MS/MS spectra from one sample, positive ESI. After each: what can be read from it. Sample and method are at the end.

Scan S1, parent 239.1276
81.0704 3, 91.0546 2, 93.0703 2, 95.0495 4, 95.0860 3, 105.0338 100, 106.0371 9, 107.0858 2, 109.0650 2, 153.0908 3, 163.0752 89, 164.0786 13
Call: Ion C13H19O4+, likely [M+H]+ of C13H18O4; structure open. (p = 0.96). Retention time: 3.6 min.
Peak assignments: 95.0495 C6H7O+; 105.0338 C7H5O+; 163.0752 C10H11O2+ (C3H8O2 lost)

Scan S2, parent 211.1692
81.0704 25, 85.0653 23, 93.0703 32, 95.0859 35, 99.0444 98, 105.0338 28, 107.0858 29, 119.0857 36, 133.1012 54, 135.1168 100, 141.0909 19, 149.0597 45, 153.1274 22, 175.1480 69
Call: Ion C13H23O2+, likely [M+H]+ of C13H22O2; structure open. (p = 0.97). Retention time: 3.6 min.
Peak assignments: 81.0704 C6H9+; 85.0653 C5H9O+; 93.0703 C7H9+; 95.0859 C7H11+; 99.0444 C5H7O2+; 107.0858 C8H11+; 133.1012 C10H13+ (C3H10O2 lost); 135.1168 C10H15+ (C3H8O2 lost); 141.0909 C8H13O2+ (C5H10 lost); 153.1274 C10H17O+ (C3H6O lost); 175.1480 C13H19+ (2 H2O lost)

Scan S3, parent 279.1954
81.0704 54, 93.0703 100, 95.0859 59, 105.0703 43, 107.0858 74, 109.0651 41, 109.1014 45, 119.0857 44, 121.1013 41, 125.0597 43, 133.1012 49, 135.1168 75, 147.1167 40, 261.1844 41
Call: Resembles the [M+H]+ spectrum of b-Caryophyllene oxide (C=C1CCC2OC2(C)CCC2C1CC2(C)C, m/z 221.1900); the precursor differs by +C2H2O2. Likely C17H26O3, observed as [M+H]+. The scaffold is a hypothesis. Retention time: 3.7 min.
Peak assignments: 81.0704 C6H9+; 93.0703 C7H9+; 95.0859 C7H11+; 105.0703 C8H9+; 107.0858 C8H11+; 109.0651 C7H9O+; 109.1014 C8H13+; 119.0857 C9H11+; 125.0597 C7H9O2+; 133.1012 C10H13+; 135.1168 C10H15+; 147.1167 C11H15+; 261.1844 C17H25O2+ (H2O lost)

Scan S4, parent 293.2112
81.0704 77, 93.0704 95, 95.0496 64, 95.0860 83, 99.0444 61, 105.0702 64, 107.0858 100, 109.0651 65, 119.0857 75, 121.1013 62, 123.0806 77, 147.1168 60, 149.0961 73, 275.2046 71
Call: Ion formula C18H29O3+; adduct and structure open. (p = 1.00). Retention time: 3.7 min.
Peak assignments: 81.0704 C6H9+; 93.0704 C7H9+; 95.0496 C6H7O+; 95.0860 C7H11+; 99.0444 C5H7O2+; 105.0702 C8H9+; 107.0858 C8H11+; 109.0651 C7H9O+; 119.0857 C9H11+; 147.1168 C11H15+; 149.0961 C10H13O+

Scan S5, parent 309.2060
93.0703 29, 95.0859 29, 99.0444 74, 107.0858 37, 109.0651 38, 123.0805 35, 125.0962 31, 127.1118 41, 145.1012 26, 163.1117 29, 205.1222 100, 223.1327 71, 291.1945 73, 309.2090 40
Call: Ion formula C18H29O4+; adduct and structure open. (p = 0.99). Retention time: 3.7 min.
Peak assignments: 93.0703 C7H9+; 95.0859 C7H11+; 99.0444 C5H7O2+; 107.0858 C8H11+; 109.0651 C7H9O+; 127.1118 C8H15O+; 145.1012 C11H13+; 163.1117 C11H15O+; 205.1222 C13H17O2+; 223.1327 C13H19O3+ (C5H10O lost); 291.1945 C18H27O3+ (H2O lost); 309.2090 precursor

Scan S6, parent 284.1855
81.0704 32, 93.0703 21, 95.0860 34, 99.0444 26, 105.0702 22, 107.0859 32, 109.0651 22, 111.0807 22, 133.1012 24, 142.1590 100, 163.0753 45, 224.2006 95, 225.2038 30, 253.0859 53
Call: Ion formula C15H26NO4+; adduct and structure open. (p = 0.99). Retention time: 3.7 min.
Peak assignments: 81.0704 C6H9+; 93.0703 C7H9+; 95.0860 C7H11+; 99.0444 C5H7O2+; 105.0702 C8H9+; 107.0859 C8H11+; 109.0651 C7H9O+; 111.0807 C7H11O+; 133.1012 C10H13+

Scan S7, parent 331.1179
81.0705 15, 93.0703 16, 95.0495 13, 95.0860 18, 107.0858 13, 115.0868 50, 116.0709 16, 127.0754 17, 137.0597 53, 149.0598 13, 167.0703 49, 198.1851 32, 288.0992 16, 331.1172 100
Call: Ion formula C18H19O6+; adduct and structure open. (p = 0.97). Retention time: 3.7 min.
Peak assignments: 81.0705 C6H9+; 93.0703 C7H9+; 95.0495 C6H7O+; 95.0860 C7H11+; 107.0858 C8H11+; 127.0754 C7H11O2+; 137.0597 C8H9O2+; 149.0598 C9H9O2+; 167.0703 C9H11O3+; 288.0992 C16H16O5+•; 331.1172 precursor

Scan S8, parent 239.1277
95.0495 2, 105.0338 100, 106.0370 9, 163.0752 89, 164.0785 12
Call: Ion C13H19O4+, likely [M+H]+ of C13H18O4; structure open. (p = 0.97). Retention time: 3.7 min.
Peak assignments: 105.0338 C7H5O+; 163.0752 C10H11O2+ (C3H8O2 lost)

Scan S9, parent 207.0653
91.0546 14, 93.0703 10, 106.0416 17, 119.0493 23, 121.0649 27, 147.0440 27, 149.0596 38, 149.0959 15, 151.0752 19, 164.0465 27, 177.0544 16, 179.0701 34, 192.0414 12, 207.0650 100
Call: Ion formula C11H11O4+; adduct and structure open. (p = 1.00). Retention time: 3.7 min.
Peak assignments: 91.0546 C7H7+; 93.0703 C7H9+; 106.0416 C7H6O+•; 119.0493 C8H7O+ (C3H4O3 lost); 121.0649 C8H9O+ (C3H2O3 lost); 147.0440 C9H7O2+ (C2H4O2 lost); 149.0596 C9H9O2+ (C2H2O2 lost); 151.0752 C9H11O2+ (C2O2 lost); 164.0465 C9H8O3+•; 177.0544 C10H9O3+ (CH2O lost); 179.0701 C10H11O3+ (CO lost); 192.0414 C10H8O4+•; 207.0650 precursor

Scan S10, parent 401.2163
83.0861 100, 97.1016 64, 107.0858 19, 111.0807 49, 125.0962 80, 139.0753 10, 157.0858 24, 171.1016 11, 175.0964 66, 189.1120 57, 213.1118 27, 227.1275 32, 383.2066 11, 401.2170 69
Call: Ion formula probably C20H33O8+. (p = 0.70). Retention time: 3.8 min.
Peak assignments: 83.0861 C6H11+; 97.1016 C7H13+; 107.0858 C8H11+; 111.0807 C7H11O+; 139.0753 C8H11O2+; 157.0858 C8H13O3+; 171.1016 C9H15O3+; 175.0964 C8H15O4+; 189.1120 C9H17O4+; 213.1118 C11H17O4+; 227.1275 C12H19O4+; 383.2066 C20H31O7+ (H2O lost); 401.2170 precursor

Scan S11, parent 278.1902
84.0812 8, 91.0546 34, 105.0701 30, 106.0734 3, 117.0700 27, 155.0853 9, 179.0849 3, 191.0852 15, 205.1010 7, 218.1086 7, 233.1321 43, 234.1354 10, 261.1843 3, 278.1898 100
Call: Ion formula C20H24N+; adduct and structure open. (p = 1.00). Retention time: 3.8 min.
Peak assignments: 84.0812 C5H10N+; 91.0546 C7H7+; 105.0701 C8H9+; 117.0700 C9H9+; 155.0853 C12H11+; 179.0849 C14H11+ (C6H13N lost); 191.0852 C15H11+ (C5H13N lost); 205.1010 C16H13+ (C4H11N lost); 218.1086 C17H14+•; 233.1321 C18H17+ (C2H7N lost); 278.1898 precursor

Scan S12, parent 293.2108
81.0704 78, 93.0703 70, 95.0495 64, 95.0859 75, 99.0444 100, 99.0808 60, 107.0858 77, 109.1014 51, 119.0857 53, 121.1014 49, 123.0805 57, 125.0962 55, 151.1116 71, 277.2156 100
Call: Ion formula C18H29O3+; adduct and structure open. (p = 1.00). Retention time: 3.8 min.
Peak assignments: 81.0704 C6H9+; 93.0703 C7H9+; 95.0495 C6H7O+; 95.0859 C7H11+; 99.0444 C5H7O2+; 99.0808 C6H11O+; 107.0858 C8H11+; 109.1014 C8H13+; 119.0857 C9H11+; 151.1116 C10H15O+

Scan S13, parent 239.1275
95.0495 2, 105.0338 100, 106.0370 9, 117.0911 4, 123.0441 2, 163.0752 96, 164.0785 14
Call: Ion C13H19O4+, likely [M+H]+ of C13H18O4; structure open. (p = 0.97). Retention time: 3.8 min.
Peak assignments: 105.0338 C7H5O+; 117.0911 C6H13O2+; 163.0752 C10H11O2+ (C3H8O2 lost)

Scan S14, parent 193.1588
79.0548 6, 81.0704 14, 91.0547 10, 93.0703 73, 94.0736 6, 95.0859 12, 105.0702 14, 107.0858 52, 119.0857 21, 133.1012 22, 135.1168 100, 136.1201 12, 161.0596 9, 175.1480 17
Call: Ion C13H21O+, likely [M+H]+ of C13H20O; structure open. (p = 0.79). Retention time: 3.9 min.
Peak assignments: 79.0548 C6H7+; 81.0704 C6H9+; 91.0547 C7H7+; 93.0703 C7H9+; 95.0859 C7H11+ (C6H10O lost); 105.0702 C8H9+ (C5H12O lost); 107.0858 C8H11+ (C5H10O lost); 119.0857 C9H11+ (C4H10O lost); 133.1012 C10H13+ (C3H8O lost); 135.1168 C10H15+ (C3H6O lost); 175.1480 C13H19+ (H2O lost)
Ranked candidates for C13H20O [M+H]+: Ionone, CC(=O)C=CC1C(C)=CCCC1(C)C: 0.10; 1-(3-methyl-6-prop-1-en-2-ylcyclohex-2-en-1-yl)propan-2-one, C=C(C)C1CCC(C)=CC1CC(C)=O: 0.05; pseudoionone, CC(=O)C=CC=C(C)CCC=C(C)C: 0.04; not listed: 0.81

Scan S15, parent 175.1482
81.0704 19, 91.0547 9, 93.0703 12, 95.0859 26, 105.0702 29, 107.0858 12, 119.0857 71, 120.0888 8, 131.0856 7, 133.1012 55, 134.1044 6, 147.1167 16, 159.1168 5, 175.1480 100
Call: Ion formula C13H19+; adduct and structure open. (p = 1.00). Retention time: 3.9 min.
Peak assignments: 81.0704 C6H9+ (C7H10 lost); 91.0547 C7H7+ (C6H12 lost); 93.0703 C7H9+ (C6H10 lost); 95.0859 C7H11+ (C6H8 lost); 105.0702 C8H9+ (C5H10 lost); 107.0858 C8H11+ (C5H8 lost); 119.0857 C9H11+ (C4H8 lost); 131.0856 C10H11+ (C3H8 lost); 133.1012 C10H13+ (C3H6 lost); 147.1167 C11H15+ (C2H4 lost); 159.1168 C12H15+ (CH4 lost); 175.1480 precursor
Ranked candidates for C13H20O [M+H-H2O]+: 2,5,5-trimethyl-1,3,6,7-tetrahydronaphthalen-2-ol, CC1(O)CC=C2C(=CCCC2(C)C)C1: 0.12; CC1=CC2=CC(O)CC(C)(C)C2CC1 (in silico): 0.03; not listed: 0.85

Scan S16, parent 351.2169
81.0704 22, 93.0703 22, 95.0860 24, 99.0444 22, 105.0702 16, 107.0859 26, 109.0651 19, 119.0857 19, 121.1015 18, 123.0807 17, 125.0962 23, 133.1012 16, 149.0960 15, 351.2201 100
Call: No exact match. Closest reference: FA 18:3;O2 ([M+H-H2O]+ 293.2111), shifted by +58.0055 (+C2H2O2). Ion formula C20H31O5+. The scaffold is a hypothesis. Retention time: 3.9 min.
Peak assignments: 81.0704 C6H9+; 93.0703 C7H9+; 95.0860 C7H11+; 105.0702 C8H9+; 107.0859 C8H11+; 109.0651 C7H9O+; 119.0857 C9H11+; 133.1012 C10H13+; 149.0960 C10H13O+; 351.2201 precursor

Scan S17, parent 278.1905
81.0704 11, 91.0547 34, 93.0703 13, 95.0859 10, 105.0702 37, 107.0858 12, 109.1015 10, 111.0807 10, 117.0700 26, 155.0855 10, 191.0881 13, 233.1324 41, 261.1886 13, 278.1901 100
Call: Ion formula C20H24N+; adduct and structure open. (p = 1.00). Retention time: 4.0 min.
Peak assignments: 81.0704 C6H9+; 91.0547 C7H7+; 93.0703 C7H9+; 95.0859 C7H11+; 105.0702 C8H9+; 107.0858 C8H11+; 109.1015 C8H13+; 117.0700 C9H9+; 155.0855 C12H11+; 233.1324 C18H17+ (C2H7N lost); 278.1901 precursor

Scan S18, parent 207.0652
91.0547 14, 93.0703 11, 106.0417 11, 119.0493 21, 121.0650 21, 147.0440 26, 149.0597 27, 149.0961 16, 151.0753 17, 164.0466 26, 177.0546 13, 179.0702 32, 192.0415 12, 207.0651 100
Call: Ion formula C11H11O4+; adduct and structure open. (p = 1.00). Retention time: 4.0 min.
Peak assignments: 91.0547 C7H7+; 93.0703 C7H9+; 106.0417 C7H6O+•; 119.0493 C8H7O+ (C3H4O3 lost); 121.0650 C8H9O+ (C3H2O3 lost); 147.0440 C9H7O2+ (C2H4O2 lost); 149.0597 C9H9O2+ (C2H2O2 lost); 151.0753 C9H11O2+ (C2O2 lost); 164.0466 C9H8O3+•; 177.0546 C10H9O3+ (CH2O lost); 179.0702 C10H11O3+ (CO lost); 192.0415 C10H8O4+•; 207.0651 precursor

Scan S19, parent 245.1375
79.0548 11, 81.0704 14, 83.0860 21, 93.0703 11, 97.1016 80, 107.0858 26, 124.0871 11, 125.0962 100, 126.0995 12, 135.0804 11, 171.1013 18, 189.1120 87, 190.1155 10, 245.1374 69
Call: Ion formula C12H21O5+; adduct and structure open. (p = 0.99). Retention time: 4.0 min.
Peak assignments: 79.0548 C6H7+; 81.0704 C6H9+; 83.0860 C6H11+; 93.0703 C7H9+; 97.1016 C7H13+; 107.0858 C8H11+; 171.1013 C9H15O3+ (C3H6O2 lost); 189.1120 C9H17O4+ (C3H4O lost); 245.1374 precursor

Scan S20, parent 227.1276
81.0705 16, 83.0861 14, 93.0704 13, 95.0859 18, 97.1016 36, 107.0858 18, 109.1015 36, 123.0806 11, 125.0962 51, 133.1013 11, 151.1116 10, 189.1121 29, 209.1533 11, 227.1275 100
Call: Ion formula C12H19O4+; adduct and structure open. May be an in-source fragment. (p = 0.99). Retention time: 4.0 min.
Peak assignments: 81.0705 C6H9+; 83.0861 C6H11+; 93.0704 C7H9+; 95.0859 C7H11+; 97.1016 C7H13+; 107.0858 C8H11+; 109.1015 C8H13+; 133.1013 C10H13+ (C2H6O4 lost); 151.1116 C10H15O+ (C2H4O3 lost); 189.1121 C9H17O4+ (C3H2 lost); 227.1275 precursor

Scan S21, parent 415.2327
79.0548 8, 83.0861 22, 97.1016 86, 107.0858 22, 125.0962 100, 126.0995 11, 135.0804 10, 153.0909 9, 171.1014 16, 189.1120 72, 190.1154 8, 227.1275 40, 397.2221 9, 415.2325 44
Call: Ion formula C21H35O8+; adduct and structure open. (p = 0.94). Retention time: 4.0 min.
Peak assignments: 79.0548 C6H7+; 83.0861 C6H11+; 97.1016 C7H13+; 107.0858 C8H11+; 153.0909 C9H13O2+; 171.1014 C9H15O3+; 189.1120 C9H17O4+; 227.1275 C12H19O4+; 397.2221 C21H33O7+ (H2O lost); 415.2325 precursor

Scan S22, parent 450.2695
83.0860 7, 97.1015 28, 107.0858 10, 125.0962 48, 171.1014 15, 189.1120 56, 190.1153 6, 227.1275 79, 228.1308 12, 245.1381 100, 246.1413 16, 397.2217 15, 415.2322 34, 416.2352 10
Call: Ion formula probably C21H40NO9+. Retention time: 4.0 min.
Peak assignments: 83.0860 C6H11+; 97.1015 C7H13+; 107.0858 C8H11+; 171.1014 C9H15O3+; 189.1120 C9H17O4+; 227.1275 C12H19O4+; 245.1381 C12H21O5+; 397.2217 C21H33O7+ (2 H2O + NH3 lost); 415.2322 C21H35O8+ (H2O + NH3 lost)

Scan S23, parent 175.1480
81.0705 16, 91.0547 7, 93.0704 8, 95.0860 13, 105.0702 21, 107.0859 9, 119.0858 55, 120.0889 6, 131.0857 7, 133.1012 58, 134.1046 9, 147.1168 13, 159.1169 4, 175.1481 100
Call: Ion formula C13H19+; adduct and structure open. May be an in-source fragment. (p = 1.00). Retention time: 4.0 min.
Peak assignments: 81.0705 C6H9+ (C7H10 lost); 91.0547 C7H7+ (C6H12 lost); 93.0704 C7H9+ (C6H10 lost); 95.0860 C7H11+ (C6H8 lost); 105.0702 C8H9+ (C5H10 lost); 107.0859 C8H11+ (C5H8 lost); 119.0858 C9H11+ (C4H8 lost); 131.0857 C10H11+ (C3H8 lost); 133.1012 C10H13+ (C3H6 lost); 147.1168 C11H15+ (C2H4 lost); 159.1169 C12H15+ (CH4 lost); 175.1481 precursor

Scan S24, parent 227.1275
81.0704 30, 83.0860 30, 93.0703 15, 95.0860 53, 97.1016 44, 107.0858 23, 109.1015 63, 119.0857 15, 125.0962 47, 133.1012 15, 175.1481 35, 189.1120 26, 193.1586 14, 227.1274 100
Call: Ion formula C12H19O4+; adduct and structure open. May be an in-source fragment. (p = 0.99). Retention time: 4.1 min.
Peak assignments: 81.0704 C6H9+; 83.0860 C6H11+; 93.0703 C7H9+; 95.0860 C7H11+; 97.1016 C7H13+; 107.0858 C8H11+; 109.1015 C8H13+; 119.0857 C9H11+; 133.1012 C10H13+ (C2H6O4 lost); 189.1120 C9H17O4+ (C3H2 lost); 227.1274 precursor

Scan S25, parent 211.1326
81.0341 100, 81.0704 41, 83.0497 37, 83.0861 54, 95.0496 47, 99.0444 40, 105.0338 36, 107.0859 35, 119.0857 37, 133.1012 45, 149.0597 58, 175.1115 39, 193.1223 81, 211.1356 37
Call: Ion formula C12H19O3+; adduct and structure open. (p = 1.00). Retention time: 4.1 min.
Peak assignments: 81.0341 C5H5O+; 81.0704 C6H9+; 83.0497 C5H7O+; 83.0861 C6H11+; 95.0496 C6H7O+; 99.0444 C5H7O2+; 105.0338 C7H5O+; 107.0859 C8H11+; 119.0857 C9H11+ (C3H8O3 lost); 133.1012 C10H13+ (C2H6O3 lost); 149.0597 C9H9O2+ (C3H10O lost); 175.1115 C12H15O+ (2 H2O lost); 193.1223 C12H17O2+ (H2O lost)

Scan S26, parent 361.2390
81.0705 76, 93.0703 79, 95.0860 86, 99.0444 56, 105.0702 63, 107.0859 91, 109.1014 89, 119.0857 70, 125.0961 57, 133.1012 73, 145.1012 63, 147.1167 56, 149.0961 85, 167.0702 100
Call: Ion formula C22H33O4+; adduct and structure open. (p = 0.99). Retention time: 4.1 min.
Peak assignments: 81.0705 C6H9+; 93.0703 C7H9+; 95.0860 C7H11+; 99.0444 C5H7O2+; 105.0702 C8H9+; 107.0859 C8H11+; 109.1014 C8H13+; 119.0857 C9H11+; 133.1012 C10H13+; 145.1012 C11H13+; 147.1167 C11H15+; 149.0961 C10H13O+; 167.0702 C9H11O3+

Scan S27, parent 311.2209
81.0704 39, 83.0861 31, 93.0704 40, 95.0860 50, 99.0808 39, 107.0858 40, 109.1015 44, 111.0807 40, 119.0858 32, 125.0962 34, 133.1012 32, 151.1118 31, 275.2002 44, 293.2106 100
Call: Ion formula C18H31O4+; adduct and structure open. Likely class: Fatty Acyls. (p = 1.00). Retention time: 4.2 min.
Peak assignments: 81.0704 C6H9+; 83.0861 C6H11+; 93.0704 C7H9+; 95.0860 C7H11+; 99.0808 C6H11O+; 107.0858 C8H11+; 109.1015 C8H13+; 111.0807 C7H11O+; 119.0858 C9H11+; 133.1012 C10H13+; 151.1118 C10H15O+; 275.2002 C18H27O2+ (2 H2O lost); 293.2106 C18H29O3+ (H2O lost)

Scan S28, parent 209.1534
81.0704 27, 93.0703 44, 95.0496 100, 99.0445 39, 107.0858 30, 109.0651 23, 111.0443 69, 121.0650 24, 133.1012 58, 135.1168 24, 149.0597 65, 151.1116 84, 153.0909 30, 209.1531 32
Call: Ion formula C13H21O2+; adduct and structure open. (p = 1.00). Retention time: 4.2 min.
Peak assignments: 81.0704 C6H9+; 93.0703 C7H9+; 95.0496 C6H7O+; 99.0445 C5H7O2+; 107.0858 C8H11+; 109.0651 C7H9O+; 111.0443 C6H7O2+ (C7H14 lost); 121.0650 C8H9O+ (C5H12O lost); 133.1012 C10H13+ (C3H8O2 lost); 135.1168 C10H15+ (C3H6O2 lost); 151.1116 C10H15O+ (C3H6O lost); 153.0909 C9H13O2+ (C4H8 lost); 209.1531 precursor

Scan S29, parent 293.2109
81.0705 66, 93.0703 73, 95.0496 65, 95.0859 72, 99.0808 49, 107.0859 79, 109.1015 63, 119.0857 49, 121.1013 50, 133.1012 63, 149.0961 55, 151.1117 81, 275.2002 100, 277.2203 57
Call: Unknown. Retention time: 4.2 min.

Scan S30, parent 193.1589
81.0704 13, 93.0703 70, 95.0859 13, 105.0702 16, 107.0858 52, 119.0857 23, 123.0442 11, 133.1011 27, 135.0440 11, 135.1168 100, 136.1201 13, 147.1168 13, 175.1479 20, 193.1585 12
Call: Ion formula C13H21O+; adduct and structure open. (p = 1.00). Retention time: 4.2 min.
Peak assignments: 81.0704 C6H9+; 93.0703 C7H9+; 95.0859 C7H11+ (C6H10O lost); 105.0702 C8H9+ (C5H12O lost); 107.0858 C8H11+ (C5H10O lost); 119.0857 C9H11+ (C4H10O lost); 133.1011 C10H13+ (C3H8O lost); 135.1168 C10H15+ (C3H6O lost); 147.1168 C11H15+ (C2H6O lost); 175.1479 C13H19+ (H2O lost); 193.1585 precursor

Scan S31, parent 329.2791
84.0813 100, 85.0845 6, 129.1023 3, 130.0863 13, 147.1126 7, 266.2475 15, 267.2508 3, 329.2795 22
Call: Neutral formula C18H36N2O3 ([M+H]+); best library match Lauroyl Lysine, SMILES CCCCCCCCCCCC(=O)NCCCCC(N)C(=O)O. Alternative with the same formula: Lys-C12:0. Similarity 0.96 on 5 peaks. Retention time: 4.3 min.
Peak assignments: 84.0813 C5H10N+; 129.1023 C6H13N2O+; 130.0863 C6H12NO2+; 147.1126 C6H15N2O2+; 266.2475 C17H32NO+ (CH5NO2 lost); 329.2795 precursor

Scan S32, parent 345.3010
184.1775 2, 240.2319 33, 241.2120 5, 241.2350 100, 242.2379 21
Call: Unassigned. Retention time: 4.3 min.

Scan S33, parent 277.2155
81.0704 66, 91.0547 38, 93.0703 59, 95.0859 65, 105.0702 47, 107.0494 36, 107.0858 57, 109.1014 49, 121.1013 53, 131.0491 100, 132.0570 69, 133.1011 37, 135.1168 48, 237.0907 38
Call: Not annotated. Retention time: 4.4 min.

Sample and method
Source given for the study: environmental samples
Acquired on: Q-Exactive
Preparation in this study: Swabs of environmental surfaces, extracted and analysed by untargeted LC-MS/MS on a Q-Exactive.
Material: environmental swab
Setting: human habitat
Title: MS Human Habitat Group 2
